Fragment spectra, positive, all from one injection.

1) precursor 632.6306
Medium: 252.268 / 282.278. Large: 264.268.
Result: ceramide; Cer 18:1;O2/24:0; C42H83NO3; [M+H-H2O]+. Double-bond positions are not determined. Retention time: 1511 s.
Fragment ions: m/z 282.278 C18H36NO+; m/z 264.268 C18H34N+; m/z 252.268 C17H34N+

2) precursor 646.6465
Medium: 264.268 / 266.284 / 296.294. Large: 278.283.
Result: Composition C43H84NO2+; not identified further. Likely class: Sphingolipids. Estimated probability 0.99. Retention time: 1521 s.
Fragment ions: m/z 296.294 C19H38NO+; m/z 278.283 C19H36N+; m/z 266.284 C18H36N+; m/z 264.268 C18H34N+

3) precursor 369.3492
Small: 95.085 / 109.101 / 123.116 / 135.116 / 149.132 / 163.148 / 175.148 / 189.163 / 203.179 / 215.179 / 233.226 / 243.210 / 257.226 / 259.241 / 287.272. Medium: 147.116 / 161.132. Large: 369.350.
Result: Composition C27H45+; not identified further. Likely class: Steroids and steroid derivatives. Estimated probability 1.00. Retention time: 1533 s.
Fragment ions: m/z 369.350 precursor; m/z 287.272 C21H35+ loss of C6H10; m/z 259.241 C19H31+ loss of C8H14; m/z 257.226 C19H29+ loss of C8H16; m/z 243.210 C18H27+ loss of C9H18; m/z 233.226 C17H29+ loss of C10H16; m/z 215.179 C16H23+ loss of C11H22; m/z 203.179 C15H23+ loss of C12H22; m/z 189.163 C14H21+ loss of C13H24; m/z 175.148 C13H19+ loss of C14H26; m/z 163.148 C12H19+; m/z 161.132 C12H17+; m/z 149.132 C11H17+; m/z 147.116 C11H15+; m/z 135.116 C10H15+; m/z 123.116 C9H15+; m/z 109.101 C8H13+; m/z 95.085 C7H11+

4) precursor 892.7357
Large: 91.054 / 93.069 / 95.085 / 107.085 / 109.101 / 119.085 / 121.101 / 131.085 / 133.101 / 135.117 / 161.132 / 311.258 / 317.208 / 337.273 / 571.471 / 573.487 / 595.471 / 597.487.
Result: Composition C57H98NO6+; not identified further. Likely class: Glycerolipids. Estimated probability 1.00. Retention time: 1559 s.
Fragment ions: m/z 597.487 C39H65O4+; m/z 595.471 C39H63O4+; m/z 573.487 C37H65O4+; m/z 571.471 C37H63O4+; m/z 337.273 C21H37O3+; m/z 311.258 C19H35O3+; m/z 161.132 C12H17+; m/z 135.117 C10H15+; m/z 133.101 C10H13+; m/z 131.085 C10H11+; m/z 121.101 C9H13+; m/z 119.085 C9H11+; m/z 109.101 C8H13+; m/z 107.085 C8H11+; m/z 95.085 C7H11+; m/z 93.069 C7H9+; m/z 91.054 C7H7+

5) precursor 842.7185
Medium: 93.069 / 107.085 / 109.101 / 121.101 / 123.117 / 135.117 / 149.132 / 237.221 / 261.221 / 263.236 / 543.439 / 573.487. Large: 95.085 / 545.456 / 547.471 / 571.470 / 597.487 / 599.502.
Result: Level 3: TG 50:5 | C53H92O6 | [M+NH4]+. Retention time: 1563 s.
Fragment ions: m/z 599.502 C39H67O4+; m/z 597.487 C39H65O4+; m/z 573.487 C37H65O4+; m/z 571.470 C37H63O4+; m/z 547.471 C35H63O4+; m/z 545.456 C35H61O4+; m/z 543.439 C35H59O4+; m/z 263.236 C18H31O+; m/z 261.221 C18H29O+; m/z 237.221 C16H29O+; m/z 149.132 C11H17+; m/z 135.117 C10H15+; m/z 123.117 C9H15+; m/z 121.101 C9H13+; m/z 109.101 C8H13+; m/z 107.085 C8H11+; m/z 95.085 C7H11+; m/z 93.069 C7H9+

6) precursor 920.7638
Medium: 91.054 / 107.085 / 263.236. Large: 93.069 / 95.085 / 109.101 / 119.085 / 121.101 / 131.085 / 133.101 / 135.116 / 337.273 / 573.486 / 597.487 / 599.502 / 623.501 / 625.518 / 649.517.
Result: [M+NH4]+ of TG 56:8, C59H98O6 (rule-based lipid annotation). Retention time: 1583 s.
Fragment ions: m/z 649.517 C43H69O4+; m/z 625.518 C41H69O4+; m/z 623.501 C41H67O4+; m/z 599.502 C39H67O4+; m/z 597.487 C39H65O4+; m/z 573.486 C37H65O4+; m/z 337.273 C21H37O3+; m/z 263.236 C18H31O+; m/z 135.116 C10H15+; m/z 133.101 C10H13+; m/z 131.085 C10H11+; m/z 121.101 C9H13+; m/z 119.085 C9H11+; m/z 109.101 C8H13+; m/z 107.085 C8H11+; m/z 95.085 C7H11+; m/z 93.069 C7H9+; m/z 91.054 C7H7+

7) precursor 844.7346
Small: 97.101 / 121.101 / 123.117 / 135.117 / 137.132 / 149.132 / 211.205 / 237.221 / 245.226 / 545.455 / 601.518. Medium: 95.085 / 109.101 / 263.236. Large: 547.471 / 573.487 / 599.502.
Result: Level 3: TG 50:4 | C53H94O6 | [M+NH4]+. Retention time: 1590 s.
Fragment ions: m/z 601.518 C39H69O4+; m/z 599.502 C39H67O4+; m/z 573.487 C37H65O4+; m/z 547.471 C35H63O4+; m/z 545.455 C35H61O4+; m/z 263.236 C18H31O+; m/z 245.226 C18H29+; m/z 237.221 C16H29O+; m/z 211.205 C14H27O+; m/z 149.132 C11H17+; m/z 137.132 C10H17+; m/z 135.117 C10H15+; m/z 123.117 C9H15+; m/z 121.101 C9H13+; m/z 109.101 C8H13+; m/z 97.101 C7H13+; m/z 95.085 C7H11+

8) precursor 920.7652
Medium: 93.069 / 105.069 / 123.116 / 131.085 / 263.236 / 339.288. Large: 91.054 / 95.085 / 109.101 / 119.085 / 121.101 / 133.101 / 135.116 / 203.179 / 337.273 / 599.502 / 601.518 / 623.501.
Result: triacylglycerol; TG 56:8; C59H98O6; [M+NH4]+. Sum composition; the individual chains are not resolved. Retention time: 1592 s.
Fragment ions: m/z 623.501 C41H67O4+; m/z 601.518 C39H69O4+; m/z 599.502 C39H67O4+; m/z 339.288 C21H39O3+; m/z 337.273 C21H37O3+; m/z 263.236 C18H31O+; m/z 203.179 C15H23+; m/z 135.116 C10H15+; m/z 133.101 C10H13+; m/z 131.085 C10H11+; m/z 123.116 C9H15+; m/z 121.101 C9H13+; m/z 119.085 C9H11+; m/z 109.101 C8H13+; m/z 105.069 C8H9+; m/z 95.085 C7H11+; m/z 93.069 C7H9+; m/z 91.054 C7H7+

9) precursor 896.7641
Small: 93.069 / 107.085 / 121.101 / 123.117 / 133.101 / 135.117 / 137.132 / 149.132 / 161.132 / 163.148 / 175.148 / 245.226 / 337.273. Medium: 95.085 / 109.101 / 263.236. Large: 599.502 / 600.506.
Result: Level 3: TG 54:6 | C57H98O6 | [M+NH4]+. Only the total of carbons and double bonds is known. Retention time: 1596 s.
Fragment ions: m/z 599.502 C39H67O4+; m/z 337.273 C21H37O3+; m/z 263.236 C18H31O+; m/z 245.226 C18H29+; m/z 175.148 C13H19+; m/z 163.148 C12H19+; m/z 161.132 C12H17+; m/z 149.132 C11H17+; m/z 137.132 C10H17+; m/z 135.117 C10H15+; m/z 133.101 C10H13+; m/z 123.117 C9H15+; m/z 121.101 C9H13+; m/z 109.101 C8H13+; m/z 107.085 C8H11+; m/z 95.085 C7H11+; m/z 93.069 C7H9+

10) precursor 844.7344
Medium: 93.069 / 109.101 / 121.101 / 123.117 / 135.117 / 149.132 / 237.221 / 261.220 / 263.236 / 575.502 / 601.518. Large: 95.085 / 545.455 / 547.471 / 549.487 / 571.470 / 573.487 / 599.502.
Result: Lipid: TG 50:4 (C53H94O6, [M+NH4]+). Only the total of carbons and double bonds is known. Retention time: 1598 s.
Fragment ions: m/z 601.518 C39H69O4+; m/z 599.502 C39H67O4+; m/z 575.502 C37H67O4+; m/z 573.487 C37H65O4+; m/z 571.470 C37H63O4+; m/z 549.487 C35H65O4+; m/z 547.471 C35H63O4+; m/z 545.455 C35H61O4+; m/z 263.236 C18H31O+; m/z 261.220 C18H29O+; m/z 237.221 C16H29O+; m/z 149.132 C11H17+; m/z 135.117 C10H15+; m/z 123.117 C9H15+; m/z 121.101 C9H13+; m/z 109.101 C8H13+; m/z 95.085 C7H11+; m/z 93.069 C7H9+

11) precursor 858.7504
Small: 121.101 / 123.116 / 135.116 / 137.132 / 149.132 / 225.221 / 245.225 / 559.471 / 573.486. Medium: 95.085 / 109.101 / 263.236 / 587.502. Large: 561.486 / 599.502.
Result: Lipid: TG 51:4 (C54H96O6, [M+NH4]+). Retention time: 1608 s.
Fragment ions: m/z 599.502 C39H67O4+; m/z 587.502 C38H67O4+; m/z 573.486 C37H65O4+; m/z 561.486 C36H65O4+; m/z 559.471 C36H63O4+; m/z 263.236 C18H31O+; m/z 245.225 C18H29+; m/z 225.221 C15H29O+; m/z 149.132 C11H17+; m/z 137.132 C10H17+; m/z 135.116 C10H15+; m/z 123.116 C9H15+; m/z 121.101 C9H13+; m/z 109.101 C8H13+; m/z 95.085 C7H11+

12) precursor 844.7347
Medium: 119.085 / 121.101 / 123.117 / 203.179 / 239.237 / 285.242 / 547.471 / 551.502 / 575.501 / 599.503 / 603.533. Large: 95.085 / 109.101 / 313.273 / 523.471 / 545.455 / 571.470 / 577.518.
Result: Level 3: TG 50:4 | C53H94O6 | [M+NH4]+. Retention time: 1613 s.
Fragment ions: m/z 603.533 C39H71O4+; m/z 599.503 C39H67O4+; m/z 577.518 C37H69O4+; m/z 575.501 C37H67O4+; m/z 571.470 C37H63O4+; m/z 551.502 C35H67O4+; m/z 547.471 C35H63O4+; m/z 545.455 C35H61O4+; m/z 523.471 C33H63O4+; m/z 313.273 C19H37O3+; m/z 285.242 C17H33O3+; m/z 239.237 C16H31O+; m/z 203.179 C15H23+; m/z 123.117 C9H15+; m/z 121.101 C9H13+; m/z 119.085 C9H11+; m/z 109.101 C8H13+; m/z 95.085 C7H11+

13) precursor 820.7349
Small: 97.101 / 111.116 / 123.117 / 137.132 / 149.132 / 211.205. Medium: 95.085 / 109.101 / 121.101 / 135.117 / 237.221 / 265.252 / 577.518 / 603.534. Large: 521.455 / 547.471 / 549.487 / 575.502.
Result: Lipid: TG 48:2 (C51H94O6, [M+NH4]+). Only the total of carbons and double bonds is known. Retention time: 1615 s.
Fragment ions: m/z 603.534 C39H71O4+; m/z 577.518 C37H69O4+; m/z 575.502 C37H67O4+; m/z 549.487 C35H65O4+; m/z 547.471 C35H63O4+; m/z 521.455 C33H61O4+; m/z 265.252 C18H33O+; m/z 237.221 C16H29O+; m/z 211.205 C14H27O+; m/z 149.132 C11H17+; m/z 137.132 C10H17+; m/z 135.117 C10H15+; m/z 123.117 C9H15+; m/z 121.101 C9H13+; m/z 111.116 C8H15+; m/z 109.101 C8H13+; m/z 97.101 C7H13+; m/z 95.085 C7H11+

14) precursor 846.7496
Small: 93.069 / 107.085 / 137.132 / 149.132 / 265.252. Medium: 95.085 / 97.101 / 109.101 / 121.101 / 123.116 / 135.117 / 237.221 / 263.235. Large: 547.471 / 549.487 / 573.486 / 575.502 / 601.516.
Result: Lipid: TG 50:3 (C53H96O6, [M+NH4]+). Retention time: 1617 s.
Fragment ions: m/z 601.516 C39H69O4+; m/z 575.502 C37H67O4+; m/z 573.486 C37H65O4+; m/z 549.487 C35H65O4+; m/z 547.471 C35H63O4+; m/z 265.252 C18H33O+; m/z 237.221 C16H29O+; m/z 149.132 C11H17+; m/z 137.132 C10H17+; m/z 135.117 C10H15+; m/z 123.116 C9H15+; m/z 121.101 C9H13+; m/z 109.101 C8H13+; m/z 107.085 C8H11+; m/z 97.101 C7H13+; m/z 95.085 C7H11+; m/z 93.069 C7H9+

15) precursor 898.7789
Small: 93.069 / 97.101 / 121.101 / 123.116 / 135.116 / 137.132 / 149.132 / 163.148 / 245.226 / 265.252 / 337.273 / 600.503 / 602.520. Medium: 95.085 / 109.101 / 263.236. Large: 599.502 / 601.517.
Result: Lipid: TG 54:5 (C57H100O6, [M+NH4]+). Only the total of carbons and double bonds is known. Retention time: 1623 s.
Fragment ions: m/z 601.517 C39H69O4+; m/z 599.502 C39H67O4+; m/z 337.273 C21H37O3+; m/z 265.252 C18H33O+; m/z 263.236 C18H31O+; m/z 245.226 C18H29+; m/z 163.148 C12H19+; m/z 149.132 C11H17+; m/z 137.132 C10H17+; m/z 135.116 C10H15+; m/z 123.116 C9H15+; m/z 121.101 C9H13+; m/z 109.101 C8H13+; m/z 97.101 C7H13+; m/z 95.085 C7H11+; m/z 93.069 C7H9+

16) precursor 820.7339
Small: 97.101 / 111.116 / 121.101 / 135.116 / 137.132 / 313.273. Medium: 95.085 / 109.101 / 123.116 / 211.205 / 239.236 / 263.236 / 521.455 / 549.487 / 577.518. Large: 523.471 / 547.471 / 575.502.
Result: triacylglycerol; TG 48:2; C51H94O6; [M+NH4]+. Retention time: 1624 s.
Fragment ions: m/z 577.518 C37H69O4+; m/z 575.502 C37H67O4+; m/z 549.487 C35H65O4+; m/z 547.471 C35H63O4+; m/z 523.471 C33H63O4+; m/z 521.455 C33H61O4+; m/z 313.273 C19H37O3+; m/z 263.236 C18H31O+; m/z 239.236 C16H31O+; m/z 211.205 C14H27O+; m/z 137.132 C10H17+; m/z 135.116 C10H15+; m/z 123.116 C9H15+; m/z 121.101 C9H13+; m/z 111.116 C8H15+; m/z 109.101 C8H13+; m/z 97.101 C7H13+; m/z 95.085 C7H11+

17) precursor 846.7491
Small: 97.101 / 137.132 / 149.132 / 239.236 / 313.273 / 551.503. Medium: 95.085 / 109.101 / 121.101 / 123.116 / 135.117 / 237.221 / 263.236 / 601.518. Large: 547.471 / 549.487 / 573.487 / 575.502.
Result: [M+NH4]+ of TG 50:3, C53H96O6 (rule-based lipid annotation). Retention time: 1625 s.
Fragment ions: m/z 601.518 C39H69O4+; m/z 575.502 C37H67O4+; m/z 573.487 C37H65O4+; m/z 551.503 C35H67O4+; m/z 549.487 C35H65O4+; m/z 547.471 C35H63O4+; m/z 313.273 C19H37O3+; m/z 263.236 C18H31O+; m/z 239.236 C16H31O+; m/z 237.221 C16H29O+; m/z 149.132 C11H17+; m/z 137.132 C10H17+; m/z 135.117 C10H15+; m/z 123.116 C9H15+; m/z 121.101 C9H13+; m/z 109.101 C8H13+; m/z 97.101 C7H13+; m/z 95.085 C7H11+

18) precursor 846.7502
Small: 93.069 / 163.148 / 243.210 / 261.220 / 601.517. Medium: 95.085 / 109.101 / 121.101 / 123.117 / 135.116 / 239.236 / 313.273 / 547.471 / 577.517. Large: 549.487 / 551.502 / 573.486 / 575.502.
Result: triacylglycerol; TG 50:3; C53H96O6; [M+NH4]+. Retention time: 1636 s.
Fragment ions: m/z 601.517 C39H69O4+; m/z 577.517 C37H69O4+; m/z 575.502 C37H67O4+; m/z 573.486 C37H65O4+; m/z 551.502 C35H67O4+; m/z 549.487 C35H65O4+; m/z 547.471 C35H63O4+; m/z 313.273 C19H37O3+; m/z 261.220 C18H29O+; m/z 243.210 C18H27+; m/z 239.236 C16H31O+; m/z 163.148 C12H19+; m/z 135.116 C10H15+; m/z 123.117 C9H15+; m/z 121.101 C9H13+; m/z 109.101 C8H13+; m/z 95.085 C7H11+; m/z 93.069 C7H9+

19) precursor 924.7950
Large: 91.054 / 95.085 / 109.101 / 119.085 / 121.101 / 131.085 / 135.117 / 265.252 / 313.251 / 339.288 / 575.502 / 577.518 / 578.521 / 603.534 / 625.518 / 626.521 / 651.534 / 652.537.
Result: [M+NH4]+ of TG 56:6, C59H102O6 (rule-based lipid annotation). Sum composition; the individual chains are not resolved. Retention time: 1638 s.
Fragment ions: m/z 651.534 C43H71O4+; m/z 625.518 C41H69O4+; m/z 603.534 C39H71O4+; m/z 577.518 C37H69O4+; m/z 575.502 C37H67O4+; m/z 339.288 C21H39O3+; m/z 313.251 C22H33O+; m/z 265.252 C18H33O+; m/z 135.117 C10H15+; m/z 131.085 C10H11+; m/z 121.101 C9H13+; m/z 119.085 C9H11+; m/z 109.101 C8H13+; m/z 95.085 C7H11+; m/z 91.054 C7H7+

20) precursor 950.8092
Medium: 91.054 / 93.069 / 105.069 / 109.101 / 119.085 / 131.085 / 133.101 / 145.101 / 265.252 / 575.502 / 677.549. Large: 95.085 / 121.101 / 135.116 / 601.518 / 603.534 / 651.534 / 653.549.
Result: Level 3: TG 58:7 | C61H104O6 | [M+NH4]+. Sum composition; the individual chains are not resolved. Retention time: 1639 s.
Fragment ions: m/z 677.549 C45H73O4+; m/z 653.549 C43H73O4+; m/z 651.534 C43H71O4+; m/z 603.534 C39H71O4+; m/z 601.518 C39H69O4+; m/z 575.502 C37H67O4+; m/z 265.252 C18H33O+; m/z 145.101 C11H13+; m/z 135.116 C10H15+; m/z 133.101 C10H13+; m/z 131.085 C10H11+; m/z 121.101 C9H13+; m/z 119.085 C9H11+; m/z 109.101 C8H13+; m/z 105.069 C8H9+; m/z 95.085 C7H11+; m/z 93.069 C7H9+; m/z 91.054 C7H7+

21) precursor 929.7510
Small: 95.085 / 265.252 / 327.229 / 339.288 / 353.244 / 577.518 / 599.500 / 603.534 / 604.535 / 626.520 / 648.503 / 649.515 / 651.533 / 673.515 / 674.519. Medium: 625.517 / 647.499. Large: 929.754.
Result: Likely formula C59H102O6 ([M+Na]+, ion C59H102NaO6+). Estimated probability 0.96. Retention time: 1641 s.
Fragment ions: m/z 929.754 precursor; m/z 673.515 C43H70NaO4+; m/z 651.533 C43H71O4+; m/z 603.534 C39H71O4+; m/z 577.518 C37H69O4+; m/z 353.244 C22H34NaO2+; m/z 339.288 C21H39O3+; m/z 327.229 C20H32NaO2+; m/z 265.252 C18H33O+; m/z 95.085 C7H11+

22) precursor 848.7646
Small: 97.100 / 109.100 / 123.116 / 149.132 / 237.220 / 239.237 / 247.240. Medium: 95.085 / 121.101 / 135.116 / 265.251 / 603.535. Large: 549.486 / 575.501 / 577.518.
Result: Lipid: TG 50:2 (C53H98O6, [M+NH4]+). Sum composition; the individual chains are not resolved. Retention time: 1644 s.
Fragment ions: m/z 603.535 C39H71O4+; m/z 577.518 C37H69O4+; m/z 575.501 C37H67O4+; m/z 549.486 C35H65O4+; m/z 265.251 C18H33O+; m/z 247.240 C18H31+; m/z 239.237 C16H31O+; m/z 237.220 C16H29O+; m/z 149.132 C11H17+; m/z 135.116 C10H15+; m/z 123.116 C9H15+; m/z 121.101 C9H13+; m/z 109.100 C8H13+; m/z 97.100 C7H13+; m/z 95.085 C7H11+

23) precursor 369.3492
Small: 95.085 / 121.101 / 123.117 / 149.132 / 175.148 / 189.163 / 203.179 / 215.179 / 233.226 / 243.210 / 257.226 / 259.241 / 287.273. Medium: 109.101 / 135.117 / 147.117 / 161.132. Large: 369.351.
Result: Composition C27H45+; not identified further. Likely class: Steroids and steroid derivatives. Estimated probability 1.00. Retention time: 1645 s.
Fragment ions: m/z 369.351 precursor; m/z 287.273 C21H35+ loss of C6H10; m/z 259.241 C19H31+ loss of C8H14; m/z 257.226 C19H29+ loss of C8H16; m/z 243.210 C18H27+ loss of C9H18; m/z 233.226 C17H29+ loss of C10H16; m/z 215.179 C16H23+ loss of C11H22; m/z 203.179 C15H23+ loss of C12H22; m/z 189.163 C14H21+ loss of C13H24; m/z 175.148 C13H19+ loss of C14H26; m/z 161.132 C12H17+; m/z 149.132 C11H17+; m/z 147.117 C11H15+; m/z 135.117 C10H15+; m/z 123.117 C9H15+; m/z 121.101 C9H13+; m/z 109.101 C8H13+; m/z 95.085 C7H11+

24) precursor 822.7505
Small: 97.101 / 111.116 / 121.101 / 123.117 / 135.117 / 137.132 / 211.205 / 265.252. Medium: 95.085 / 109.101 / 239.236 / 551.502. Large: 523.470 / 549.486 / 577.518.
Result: Level 3: TG 48:1 | C51H96O6 | [M+NH4]+. Sum composition; the individual chains are not resolved. Retention time: 1645 s.
Fragment ions: m/z 577.518 C37H69O4+; m/z 551.502 C35H67O4+; m/z 549.486 C35H65O4+; m/z 523.470 C33H63O4+; m/z 265.252 C18H33O+; m/z 239.236 C16H31O+; m/z 211.205 C14H27O+; m/z 137.132 C10H17+; m/z 135.117 C10H15+; m/z 123.117 C9H15+; m/z 121.101 C9H13+; m/z 111.116 C8H15+; m/z 109.101 C8H13+; m/z 97.101 C7H13+; m/z 95.085 C7H11+

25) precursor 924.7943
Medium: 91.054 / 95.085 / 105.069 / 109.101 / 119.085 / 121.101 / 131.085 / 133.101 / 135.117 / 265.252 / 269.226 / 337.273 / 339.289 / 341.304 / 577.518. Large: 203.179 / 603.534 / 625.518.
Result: triacylglycerol; TG 56:6; C59H102O6; [M+NH4]+. Only the total of carbons and double bonds is known. Retention time: 1646 s.
Fragment ions: m/z 625.518 C41H69O4+; m/z 603.534 C39H71O4+; m/z 577.518 C37H69O4+; m/z 341.304 C21H41O3+; m/z 339.289 C21H39O3+; m/z 337.273 C21H37O3+; m/z 269.226 C20H29+; m/z 265.252 C18H33O+; m/z 203.179 C15H23+; m/z 135.117 C10H15+; m/z 133.101 C10H13+; m/z 131.085 C10H11+; m/z 121.101 C9H13+; m/z 119.085 C9H11+; m/z 109.101 C8H13+; m/z 105.069 C8H9+; m/z 95.085 C7H11+; m/z 91.054 C7H7+

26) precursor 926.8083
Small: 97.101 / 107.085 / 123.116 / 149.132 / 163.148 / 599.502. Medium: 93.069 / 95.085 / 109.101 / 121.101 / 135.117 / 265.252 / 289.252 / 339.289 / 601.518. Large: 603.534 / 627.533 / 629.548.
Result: triacylglycerol; TG 56:5; C59H104O6; [M+NH4]+. Only the total of carbons and double bonds is known. Retention time: 1655 s.
Fragment ions: m/z 629.548 C41H73O4+; m/z 627.533 C41H71O4+; m/z 603.534 C39H71O4+; m/z 601.518 C39H69O4+; m/z 599.502 C39H67O4+; m/z 339.289 C21H39O3+; m/z 289.252 C20H33O+; m/z 265.252 C18H33O+; m/z 163.148 C12H19+; m/z 149.132 C11H17+; m/z 135.117 C10H15+; m/z 123.116 C9H15+; m/z 121.101 C9H13+; m/z 109.101 C8H13+; m/z 107.085 C8H11+; m/z 97.101 C7H13+; m/z 95.085 C7H11+; m/z 93.069 C7H9+

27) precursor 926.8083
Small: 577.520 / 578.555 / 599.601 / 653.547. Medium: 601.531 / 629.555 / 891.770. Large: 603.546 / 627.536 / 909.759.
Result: Lipid: TG 56:5 (C59H104O6, [M+NH4]+). Sum composition; the individual chains are not resolved. Retention time: 1655 s.
Fragment ions: m/z 653.547 C43H73O4+

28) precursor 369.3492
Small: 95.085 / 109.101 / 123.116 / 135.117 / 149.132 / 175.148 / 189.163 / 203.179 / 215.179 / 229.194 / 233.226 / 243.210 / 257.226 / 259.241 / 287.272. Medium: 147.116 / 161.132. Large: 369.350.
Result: Composition C27H45+; not identified further. Likely class: Steroids and steroid derivatives. Estimated probability 1.00. Retention time: 1656 s.
Fragment ions: m/z 369.350 precursor; m/z 287.272 C21H35+ loss of C6H10; m/z 259.241 C19H31+ loss of C8H14; m/z 257.226 C19H29+ loss of C8H16; m/z 243.210 C18H27+ loss of C9H18; m/z 233.226 C17H29+ loss of C10H16; m/z 229.194 C17H25+ loss of C10H20; m/z 215.179 C16H23+ loss of C11H22; m/z 203.179 C15H23+ loss of C12H22; m/z 189.163 C14H21+ loss of C13H24; m/z 175.148 C13H19+ loss of C14H26; m/z 161.132 C12H17+; m/z 149.132 C11H17+; m/z 147.116 C11H15+; m/z 135.117 C10H15+; m/z 123.116 C9H15+; m/z 109.101 C8H13+; m/z 95.085 C7H11+

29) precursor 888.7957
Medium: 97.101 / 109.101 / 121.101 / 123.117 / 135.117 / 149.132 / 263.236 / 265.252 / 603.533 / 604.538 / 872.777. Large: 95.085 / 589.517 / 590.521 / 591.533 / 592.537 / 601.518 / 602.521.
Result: Level 3: TG 53:3 | C56H102O6 | [M+NH4]+. Retention time: 1657 s.
Fragment ions: m/z 872.777 C56H104O6+•; m/z 604.538 C39H72O4+•; m/z 603.533 C39H71O4+; m/z 601.518 C39H69O4+; m/z 591.533 C38H71O4+; m/z 589.517 C38H69O4+; m/z 265.252 C18H33O+; m/z 263.236 C18H31O+; m/z 149.132 C11H17+; m/z 135.117 C10H15+; m/z 123.117 C9H15+; m/z 121.101 C9H13+; m/z 109.101 C8H13+; m/z 97.101 C7H13+; m/z 95.085 C7H11+

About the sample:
Organism or sample type: Homo sapiens
Acquired on: LTQ Velos ETD
Run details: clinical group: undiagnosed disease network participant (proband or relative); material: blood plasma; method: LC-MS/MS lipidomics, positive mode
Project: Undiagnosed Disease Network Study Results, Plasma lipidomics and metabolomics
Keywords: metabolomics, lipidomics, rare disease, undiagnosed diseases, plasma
